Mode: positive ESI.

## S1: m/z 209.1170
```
99.0448, 6 C5H7O2+
107.0497, 5 C7H7O+
121.1017, 9 C9H13+ loss of C3H4O3
135.0811, 100 C9H11O+ loss of C3H6O2
136.0843, 10
149.0963, 11 C10H13O+ loss of C2H4O2
163.1119, 6 C11H15O+ loss of CH2O2
209.1174, 30 precursor
```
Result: Ion formula C12H17O3+; adduct and structure open. Possibly formed in the source. Estimated probability 0.99. tR 7.8 min.

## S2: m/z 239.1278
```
59.0503, 11 C3H7O+
87.0813, 42 C5H11O+
89.0607, 3
105.0706, 4
105.0917, 17 C5H13O2+
107.0498, 100 C7H7O+
107.0861, 14 C8H11+
108.0530, 7
111.0810, 12 C7H11O+
135.0810, 9 C9H11O+
153.0912, 5 C9H13O2+ loss of C4H6O2
163.0755, 38 C10H11O2+ loss of C3H8O2
169.0857, 4 C9H13O3+ loss of C4H6O
174.9917, 8
193.0026, 7
193.0864, 100 C11H13O3+ loss of C2H6O
194.0899, 13
194.1544, 4
195.0130, 4
204.0185, 11
219.0810, 4
```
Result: C13H19O4+; most likely C13H18O4 as [M+H]+. No structure assigned. Estimated probability 0.99. tR 7.7 min.

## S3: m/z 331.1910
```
69.0709, 3
105.0706, 3 C8H9+
157.1013, 6 C12H13+
165.0912, 14
197.1329, 7 C15H17+
211.1484, 19 C16H19+
212.1517, 4
229.1224, 5 C15H17O2+
239.1454, 3
239.1794, 100 C18H23+ loss of C2H4O4
240.1828, 22
241.1951, 4 C18H25+ loss of C2H2O4
257.1536, 5
257.1898, 5 C18H25O+ loss of C2H2O3
265.0344, 4
267.1740, 4 C19H23O+ loss of CH2O2 + H2O
285.1850, 40 C19H25O2+ loss of CH2O2
286.1886, 9
```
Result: Level 3: related to the [M+H]+ ion of Gibberellin A12, C=C1CC23CC1CCC2C1(C)CCCC(C)(C(=O)O)C1C3C(=O)O, with -H2 (-2.0157 Da). 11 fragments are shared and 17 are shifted. Likely C20H26O4, observed as [M+H]+. The scaffold is a hypothesis. tR 7.9 min.

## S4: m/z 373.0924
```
73.0658, 3 C4H9O+
83.0501, 4 C5H7O+
101.0603, 5 C5H9O2+
105.0706, 9 C8H9+
115.0756, 8
121.0652, 4 C8H9O+
135.0807, 4 C9H11O+
151.0397, 4 C8H7O3+
167.0341, 67 C8H7O4+
168.0368, 5
206.0578, 3
285.0395, 3 C15H9O6+ loss of C4H8O2
311.0552, 26 C17H11O6+ loss of C2H6O2
313.0703, 4 C17H13O6+ loss of C2H4O2
315.1126, 13
327.0503, 34 C17H11O7+ loss of C2H6O
328.0534, 7
330.0732, 10 C17H14O7+•
331.0810, 60 C17H15O7+ loss of C2H2O
332.0846, 11
339.0499, 35 C18H11O7+ loss of CH6O
339.0874, 27
340.0908, 5
355.0438, 5
355.0818, 13 C19H15O7+ loss of H2O
355.2632, 15
356.2666, 4
373.0918, 100 precursor
```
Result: Best formula C19H16O8 as [M+H]+; not identified further. tR 7.8 min.

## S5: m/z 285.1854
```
69.0710, 5 C5H9+
73.0658, 5 C4H9O+
115.0758, 42 C6H11O2+
157.1014, 3
197.1329, 7 C15H17+ loss of C4H8O2
211.1484, 10 C16H19+ loss of C3H6O2
229.1224, 6 C15H17O2+ loss of C4H8
239.1795, 100 C18H23+ loss of CH2O2
240.1828, 23
241.1272, 3
257.1898, 3
267.1743, 3
285.1852, 30 precursor
```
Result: Ion formula C19H25O2+; adduct and structure open. Estimated probability 1.00. tR 7.9 min.

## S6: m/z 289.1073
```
71.0867, 4 C5H11+
73.0658, 7 C4H9O+
85.0292, 29 C4H5O2+
86.0972, 4
95.0863, 3
101.0605, 13 C5H9O2+
105.0706, 8 C8H9+
109.0290, 13 C6H5O2+
115.0758, 6 C6H11O2+
120.0812, 6
137.0603, 4
143.0704, 5 C7H11O3+
158.0818, 4
175.0753, 3
203.0706, 7 C12H11O3+ loss of C4H6O2
205.0864, 100 C12H13O3+ loss of C4H4O2
206.0898, 16
217.0854, 4
229.0858, 7 C14H13O3+ loss of C2H4O2
231.0654, 35 C13H11O4+ loss of C3H6O
232.0686, 6
247.0239, 8
247.0966, 11 C14H15O4+ loss of C2H2O
249.0755, 3
265.0343, 11
289.1068, 9 precursor
```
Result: C16H17O5+; most likely C16H16O5 as [M+H]+. No structure assigned. Estimated probability 0.76. tR 7.8 min.

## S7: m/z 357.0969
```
151.0392, 4
191.1070, 3
200.1070, 4
267.1017, 6 C17H15O3+ loss of C2H2O4
283.0969, 11 C17H15O4+ loss of C2H2O3
295.0965, 5 C18H15O4+ loss of CH2O3
297.0757, 10 C17H13O5+ loss of C2H4O2
311.0560, 3
311.0913, 50 C18H15O5+ loss of CH2O2
312.0945, 9
339.0866, 100 C19H15O6+ loss of H2O
340.0900, 23
355.0448, 6
357.0970, 38 precursor
```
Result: Ion formula C19H17O7+; adduct and structure open. Estimated probability 1.00. tR 7.7 min.

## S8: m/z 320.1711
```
59.0502, 6 C3H7O+
67.0553, 6 C5H7+
69.0346, 14 C4H5O+
73.0659, 6 C4H9O+
87.0449, 7 C4H7O2+
87.0813, 65 C5H11O+
101.0605, 23 C5H9O2+
105.0705, 24 C8H9+
111.0446, 37 C6H7O2+
113.0602, 7 C6H9O2+
115.0757, 13 C6H11O2+
121.0650, 6 C8H9O+
129.0551, 87 C6H9O3+
130.0583, 6
135.0809, 7 C9H11O+
143.0706, 21 C7H11O3+
163.0756, 8 C10H11O2+
165.0911, 5 C10H13O2+
171.0656, 100 C8H11O4+
171.0806, 16 C12H11O+
172.0689, 8
173.0965, 5 C12H13O+
175.0970, 28 C8H15O4+
185.0444, 5
191.0343, 7
257.1018, 10 C12H17O6+ loss of C2H9NO
303.0767, 38
304.0798, 6
```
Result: C14H26NO7+; most likely C14H22O7 as [M+NH4]+. No structure assigned. Estimated probability 0.93. tR 7.9 min.

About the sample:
Organism or sample type: Fusarium fujikuroi
Instrument: Q Exactive
Material: culture extract
Treatment: conditioned medium of R. solanacearum GMI1000 (ralsolamycin producer)
Medium: low-nitrogen ICI medium (6 mM NH4NO3)
Data set: Fusarium
